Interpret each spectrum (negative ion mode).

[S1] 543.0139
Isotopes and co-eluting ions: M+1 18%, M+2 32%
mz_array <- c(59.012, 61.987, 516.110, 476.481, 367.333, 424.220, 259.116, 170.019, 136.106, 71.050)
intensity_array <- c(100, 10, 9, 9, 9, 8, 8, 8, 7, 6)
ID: No annotation. RT 2.8 min. CE 32.5.

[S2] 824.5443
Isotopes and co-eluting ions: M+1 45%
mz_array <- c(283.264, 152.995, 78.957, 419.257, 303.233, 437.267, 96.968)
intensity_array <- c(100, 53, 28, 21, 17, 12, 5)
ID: Lipid PS 39:4 (C45H80NO10P, [M-H]-); chains and positions are not fixed. Confidence 0.97. RT 3.1 min. CE 32.5.
Annotated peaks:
  437.267 C21H42O7P-
  419.257 C21H40O6P-
  303.233 C20H31O2-
  283.264 C18H35O2-
  152.995 C3H6O5P-

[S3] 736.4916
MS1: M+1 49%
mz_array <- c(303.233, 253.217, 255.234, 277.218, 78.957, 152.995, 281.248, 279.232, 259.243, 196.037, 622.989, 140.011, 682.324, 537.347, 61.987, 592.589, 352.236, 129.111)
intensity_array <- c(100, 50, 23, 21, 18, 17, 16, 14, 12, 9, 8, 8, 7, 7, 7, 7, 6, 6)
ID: Level 3: PE 16:1_20:4 | C41H72NO8P | [M-H]-. Chain lengths come from the fragments; sn-positions and double-bond positions are open. RT 3.1 min. CE 32.5.
Annotated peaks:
  303.233 C20H31O2-
  281.248 C18H33O2-
  279.232 C18H31O2-
  259.243 C19H31-
  253.217 C16H29O2-
  196.037 C5H11NO5P-
  152.995 C3H6O5P-
  140.011 C2H7NO4P-

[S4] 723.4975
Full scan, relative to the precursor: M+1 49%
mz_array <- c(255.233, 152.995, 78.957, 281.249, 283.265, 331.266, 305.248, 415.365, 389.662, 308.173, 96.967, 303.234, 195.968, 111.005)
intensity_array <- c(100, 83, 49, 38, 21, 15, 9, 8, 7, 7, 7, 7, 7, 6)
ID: Fragments are those of a phosphatidic acid. Mass fits PA 38:4, C41H73O8P, as [M-H]-. RT 3.1 min. CE 32.5.
Annotated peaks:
  305.248 C20H33O2-
  255.233 C16H31O2-
  152.995 C3H6O5P-

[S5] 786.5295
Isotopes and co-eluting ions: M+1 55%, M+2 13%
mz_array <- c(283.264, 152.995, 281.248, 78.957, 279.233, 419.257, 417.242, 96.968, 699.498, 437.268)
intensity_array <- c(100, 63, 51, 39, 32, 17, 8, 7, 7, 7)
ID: Fragments are those of a phosphatidylserine. Mass fits PS 36:2, C42H78NO10P, as [M-H]-. RT 3.0 min. CE 32.5.
Annotated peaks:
  437.268 C21H42O7P-
  419.257 C21H40O6P-
  417.242 C28H33O3-
  283.264 C18H35O2-
  281.248 C18H33O2-
  279.233 C18H31O2-
  152.995 C3H6O5P-

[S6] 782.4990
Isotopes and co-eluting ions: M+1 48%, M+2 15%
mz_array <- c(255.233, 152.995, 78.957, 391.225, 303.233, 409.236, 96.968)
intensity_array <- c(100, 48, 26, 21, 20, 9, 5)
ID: C42H73NO10P-; most likely C42H74NO10P as [M-H]-. No structure assigned. Likely class: Glycerophospholipids. Confidence 0.99. RT 3.0 min. CE 32.5.
Annotated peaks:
  409.236 C19H38O7P-
  391.225 C19H36O6P-
  303.233 C20H31O2-
  255.233 C16H31O2-
  152.995 C3H6O5P-

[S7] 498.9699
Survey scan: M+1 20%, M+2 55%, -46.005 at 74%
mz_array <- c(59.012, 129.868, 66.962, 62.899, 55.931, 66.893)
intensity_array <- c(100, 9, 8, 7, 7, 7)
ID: No annotation. RT 2.6 min. CE 32.5.

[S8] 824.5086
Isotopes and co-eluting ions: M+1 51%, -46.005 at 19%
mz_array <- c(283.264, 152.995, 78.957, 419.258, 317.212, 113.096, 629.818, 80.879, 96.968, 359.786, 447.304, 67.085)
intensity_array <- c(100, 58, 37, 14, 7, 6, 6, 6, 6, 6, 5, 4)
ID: Composition C44H75NO11P-; not identified further. Likely class: Glycerophospholipids. Confidence 0.95. RT 2.8 min. CE 32.5.
Annotated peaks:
  447.304 C34H39-
  419.258 C28H35O3-
  317.212 C20H29O3-
  283.264 C18H35O2-
  152.995 C3H6O5P-

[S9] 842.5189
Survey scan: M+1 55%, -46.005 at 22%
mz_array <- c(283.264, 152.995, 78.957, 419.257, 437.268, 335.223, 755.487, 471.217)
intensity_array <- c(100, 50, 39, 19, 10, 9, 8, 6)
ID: Composition C44H77NO12P-; not identified further. Likely class: Glycerophospholipids. Confidence 0.98. RT 2.6 min. CE 32.5.
Annotated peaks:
  755.487 C41H72O10P- (C3H5NO2 lost)
  437.268 C28H37O4-
  419.257 C21H40O6P-
  283.264 C18H35O2-
  152.995 C3H6O5P-

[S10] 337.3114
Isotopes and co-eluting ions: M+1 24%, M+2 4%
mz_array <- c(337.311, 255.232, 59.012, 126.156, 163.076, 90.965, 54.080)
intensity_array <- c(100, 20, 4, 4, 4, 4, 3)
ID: Composition C22H41O2-; not identified further. Confidence 0.96. RT 2.9 min. CE 32.5.
Annotated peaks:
  337.311 C22H41O2- precursor
  255.232 C16H31O2- (C6H10 lost)

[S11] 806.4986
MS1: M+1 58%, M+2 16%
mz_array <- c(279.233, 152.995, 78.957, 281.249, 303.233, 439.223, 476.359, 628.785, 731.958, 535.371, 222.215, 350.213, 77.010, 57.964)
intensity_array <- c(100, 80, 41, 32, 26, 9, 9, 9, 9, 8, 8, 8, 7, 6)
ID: C44H73NO10P-; most likely C44H74NO10P as [M-H]-. No structure assigned. Likely class: Glycerophospholipids. Confidence 0.93. RT 2.9 min. CE 32.5.
Annotated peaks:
  476.359 C25H50NO7-
  350.213 C23H28NO2-
  281.249 C18H33O2-
  279.233 C18H31O2-
  152.995 C3H6O5P-

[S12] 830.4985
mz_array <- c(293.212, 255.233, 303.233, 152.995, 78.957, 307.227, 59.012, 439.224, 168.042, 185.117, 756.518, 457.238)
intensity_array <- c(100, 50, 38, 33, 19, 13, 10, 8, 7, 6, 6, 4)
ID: C46H73NO10P-; most likely C46H74NO10P as [M-H]-. No structure assigned. Likely class: Glycerophospholipids. Confidence 0.91. RT 2.9 min. CE 32.5.
Annotated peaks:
  439.224 C23H36O6P-
  307.227 C19H31O3-
  303.233 C20H31O2-
  293.212 C18H29O3-
  255.233 C16H31O2-
  185.117 C10H17O3-
  168.042 C4H11NO4P-
  152.995 C3H6O5P-

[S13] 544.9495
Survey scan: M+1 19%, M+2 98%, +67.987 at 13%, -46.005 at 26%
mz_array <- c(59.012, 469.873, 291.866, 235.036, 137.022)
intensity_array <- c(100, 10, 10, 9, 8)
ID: Unknown. RT 2.7 min. CE 32.5.

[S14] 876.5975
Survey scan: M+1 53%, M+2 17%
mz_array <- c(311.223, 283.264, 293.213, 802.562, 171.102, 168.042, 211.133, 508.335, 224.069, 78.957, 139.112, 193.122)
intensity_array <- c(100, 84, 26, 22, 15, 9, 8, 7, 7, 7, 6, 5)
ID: C46H87NO12P-; most likely C44H84NO10P as [M+CH3COO]-. No structure assigned. Likely class: Glycerophospholipids. Confidence 0.94. RT 2.8 min. CE 32.5.
Annotated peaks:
  311.223 C18H31O4-
  283.264 C18H35O2-
  224.069 C7H15NO5P-
  211.133 C12H19O3-
  193.122 C12H17O2-
  171.102 C9H15O3-
  168.042 C4H11NO4P-
  139.112 C9H15O-

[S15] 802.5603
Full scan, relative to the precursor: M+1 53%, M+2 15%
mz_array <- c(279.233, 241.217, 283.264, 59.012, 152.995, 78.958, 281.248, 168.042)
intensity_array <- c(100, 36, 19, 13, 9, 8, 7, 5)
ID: Composition C43H81NO10P-; not identified further. Confidence 1.00. RT 3.1 min. CE 32.5.
Annotated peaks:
  283.264 C18H35O2-
  281.248 C18H33O2-
  279.233 C18H31O2-
  241.217 C15H29O2-
  168.042 C4H11NO4P-
  152.995 C3H6O5P-

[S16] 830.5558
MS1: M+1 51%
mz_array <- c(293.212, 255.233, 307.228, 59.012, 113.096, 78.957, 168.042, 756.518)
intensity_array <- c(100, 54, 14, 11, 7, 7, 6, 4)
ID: Ion formula probably C44H81NO11P-. Confidence 0.75. RT 2.8 min. CE 32.5.
Annotated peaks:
  756.518 C41H75NO9P- (C3H6O2 lost)
  307.228 C19H31O3-
  293.212 C18H29O3-
  255.233 C16H31O2-
  168.042 C4H11NO4P-

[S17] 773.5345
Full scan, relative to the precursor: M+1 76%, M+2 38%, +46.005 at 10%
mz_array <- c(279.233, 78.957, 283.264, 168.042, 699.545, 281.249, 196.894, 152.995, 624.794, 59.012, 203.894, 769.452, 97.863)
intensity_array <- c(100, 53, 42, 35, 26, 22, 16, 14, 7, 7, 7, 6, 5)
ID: PG 36:2, C42H79O10P, [M-H]-; phosphatidylglycerol (or its isomer BMP) by its class-specific fragments. RT 3.1 min. CE 32.5.
Annotated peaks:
  283.264 C18H35O2-
  281.249 C18H33O2-
  279.233 C18H31O2-
  168.042 C8H8O4-•
  152.995 C3H6O5P-

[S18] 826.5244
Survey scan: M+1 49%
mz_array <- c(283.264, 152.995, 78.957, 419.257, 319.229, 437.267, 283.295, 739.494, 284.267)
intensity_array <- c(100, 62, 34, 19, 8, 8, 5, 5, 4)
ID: Lipid PS 38:4;O (C44H78NO11P, [M-H]-); chains and positions are not fixed. Confidence 1.00. RT 2.8 min. CE 32.5.
Annotated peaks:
  437.267 C21H42O7P-
  419.257 C21H40O6P-
  283.264 C18H35O2-
  152.995 C3H6O5P-

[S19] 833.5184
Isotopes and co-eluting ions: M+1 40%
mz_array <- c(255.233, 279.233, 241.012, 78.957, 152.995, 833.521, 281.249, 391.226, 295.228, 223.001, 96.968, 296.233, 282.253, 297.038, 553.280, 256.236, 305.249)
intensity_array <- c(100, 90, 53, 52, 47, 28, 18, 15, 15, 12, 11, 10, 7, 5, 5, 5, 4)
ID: Level 3: PI 16:0_18:2 | C43H79O13P | [M-H]-. RT 2.9 min. CE 32.5.
Annotated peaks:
  833.521 C43H78O13P- precursor
  391.226 C26H31O3-
  297.038 C9H14O9P-
  295.228 C18H31O3-
  279.233 C18H31O2-
  255.233 C16H31O2-
  241.012 C6H10O8P-
  223.001 C6H8O7P-
  152.995 C3H6O5P-

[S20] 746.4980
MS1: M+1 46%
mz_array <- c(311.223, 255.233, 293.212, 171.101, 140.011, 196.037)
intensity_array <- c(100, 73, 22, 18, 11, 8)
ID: C39H73NO10P-; most likely C39H74NO10P as [M-H]-. No structure assigned. Likely class: Glycerophospholipids. Confidence 1.00. RT 2.7 min. CE 32.5.
Annotated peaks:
  311.223 C18H31O4-
  293.212 C18H29O3-
  255.233 C16H31O2-
  196.037 C5H11NO5P-
  171.101 C9H15O3-
  140.011 C2H7NO4P-

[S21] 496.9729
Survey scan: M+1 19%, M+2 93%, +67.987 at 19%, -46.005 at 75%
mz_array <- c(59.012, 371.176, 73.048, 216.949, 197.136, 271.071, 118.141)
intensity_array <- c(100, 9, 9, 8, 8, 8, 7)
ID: No annotation. RT 2.7 min. CE 32.5.

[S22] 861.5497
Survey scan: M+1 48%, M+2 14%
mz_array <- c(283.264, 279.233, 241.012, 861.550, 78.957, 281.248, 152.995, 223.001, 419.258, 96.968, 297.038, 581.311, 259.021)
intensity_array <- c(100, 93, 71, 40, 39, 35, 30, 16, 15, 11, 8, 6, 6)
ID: Level 3: PI 36:2 | C45H83O13P | [M-H]-. RT 3.0 min. CE 32.5.
Annotated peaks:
  861.550 C45H82O13P- precursor
  419.258 C28H35O3-
  297.038 C9H14O9P-
  283.264 C18H35O2-
  281.248 C18H33O2-
  279.233 C18H31O2-
  259.021 C6H12O9P-
  241.012 C6H10O8P-
  223.001 C6H8O7P-
  152.995 C3H6O5P-

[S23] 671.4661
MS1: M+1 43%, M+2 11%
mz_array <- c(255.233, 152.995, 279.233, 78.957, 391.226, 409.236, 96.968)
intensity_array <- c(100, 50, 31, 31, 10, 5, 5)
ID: [M-H]- of PA 16:0_18:2, C37H69O8P (rule-based lipid annotation). Chain lengths come from the fragments; sn-positions and double-bond positions are open. RT 3.0 min. CE 32.5.
Annotated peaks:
  409.236 C19H38O7P-
  391.226 C19H36O6P-
  279.233 C18H31O2-
  255.233 C16H31O2-
  152.995 C3H6O5P-

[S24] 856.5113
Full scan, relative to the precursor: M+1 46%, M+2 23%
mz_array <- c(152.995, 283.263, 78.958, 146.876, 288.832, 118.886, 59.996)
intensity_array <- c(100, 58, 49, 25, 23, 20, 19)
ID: Lipid PS 40:6 (C46H78NO10P, [M+Na-2H]-); chains and positions are not fixed. This ion alone may not settle the call. Confidence 0.90. RT 3.1 min. CE 32.5.
Annotated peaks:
  283.263 C18H35O2-

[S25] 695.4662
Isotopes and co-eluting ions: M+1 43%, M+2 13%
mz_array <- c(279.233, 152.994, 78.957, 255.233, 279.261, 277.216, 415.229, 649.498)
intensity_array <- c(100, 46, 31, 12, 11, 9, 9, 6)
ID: Fragments are those of a phosphatidic acid. Mass fits PA 18:2_18:2, C39H69O8P, as [M-H]-. RT 3.0 min. CE 32.5.
Annotated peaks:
  279.233 C18H31O2-
  277.216 C18H29O2-
  255.233 C16H31O2-
  152.994 C3H6O5P-

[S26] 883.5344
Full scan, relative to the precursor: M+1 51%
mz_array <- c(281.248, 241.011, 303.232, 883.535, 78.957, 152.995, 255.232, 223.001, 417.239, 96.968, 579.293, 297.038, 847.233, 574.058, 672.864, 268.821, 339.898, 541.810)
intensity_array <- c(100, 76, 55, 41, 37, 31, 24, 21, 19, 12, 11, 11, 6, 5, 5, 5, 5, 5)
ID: Lipid: PI 18:1_20:4 (C47H81O13P, [M-H]-). RT 3.0 min. CE 32.5.
Annotated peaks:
  883.535 C47H80O13P- precursor
  579.293 C27H48O11P-
  417.239 C21H38O6P-
  303.232 C20H31O2-
  297.038 C9H14O9P-
  281.248 C18H33O2-
  255.232 C16H31O2-
  241.011 C6H10O8P-
  223.001 C6H8O7P-
  152.995 C3H6O5P-

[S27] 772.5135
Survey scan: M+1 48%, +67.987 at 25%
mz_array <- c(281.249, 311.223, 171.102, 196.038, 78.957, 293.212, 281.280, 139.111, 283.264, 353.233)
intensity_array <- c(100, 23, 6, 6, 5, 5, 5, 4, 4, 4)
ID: Lipid PE 36:3;O2 (C41H76NO10P, [M-H]-); chains and positions are not fixed. Confidence 0.94. RT 2.7 min. CE 32.5.
Annotated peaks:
  353.233 C20H33O5-
  311.223 C18H31O4-
  293.212 C18H29O3-
  283.264 C18H35O2-
  281.249 C18H33O2-
  196.038 C5H11NO5P-
  171.102 C9H15O3-

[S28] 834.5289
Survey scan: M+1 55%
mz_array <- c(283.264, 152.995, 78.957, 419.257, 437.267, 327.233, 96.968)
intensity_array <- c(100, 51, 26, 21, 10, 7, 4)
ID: C46H77NO10P-; most likely C46H78NO10P as [M-H]-. No structure assigned. Likely class: Glycerophospholipids. Confidence 0.98. RT 3.1 min. CE 32.5.
Annotated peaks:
  437.267 C21H42O7P-
  419.257 C28H35O3-
  327.233 C22H31O2-
  283.264 C18H35O2-
  152.995 C3H6O5P-

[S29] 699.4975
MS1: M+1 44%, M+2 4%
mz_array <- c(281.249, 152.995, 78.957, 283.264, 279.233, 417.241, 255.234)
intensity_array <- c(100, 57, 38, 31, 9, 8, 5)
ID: phosphatidic acid; PA 18:1_18:1; C39H73O8P; [M-H]-. RT 3.1 min. CE 32.5.
Annotated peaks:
  417.241 C21H38O6P-
  283.264 C18H35O2-
  281.249 C18H33O2-
  279.233 C18H31O2-
  152.995 C3H6O5P-

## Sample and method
Organism: Homo sapiens
Mass spectrometer: Thermo Q Exactive Orbitrap
Material: whole blood
Clinical group: healthy control
Method: reversed-phase C18, negative mode
Extract: methanol
This injection: sample source: Whole blood; disease state: Healthy control
Project: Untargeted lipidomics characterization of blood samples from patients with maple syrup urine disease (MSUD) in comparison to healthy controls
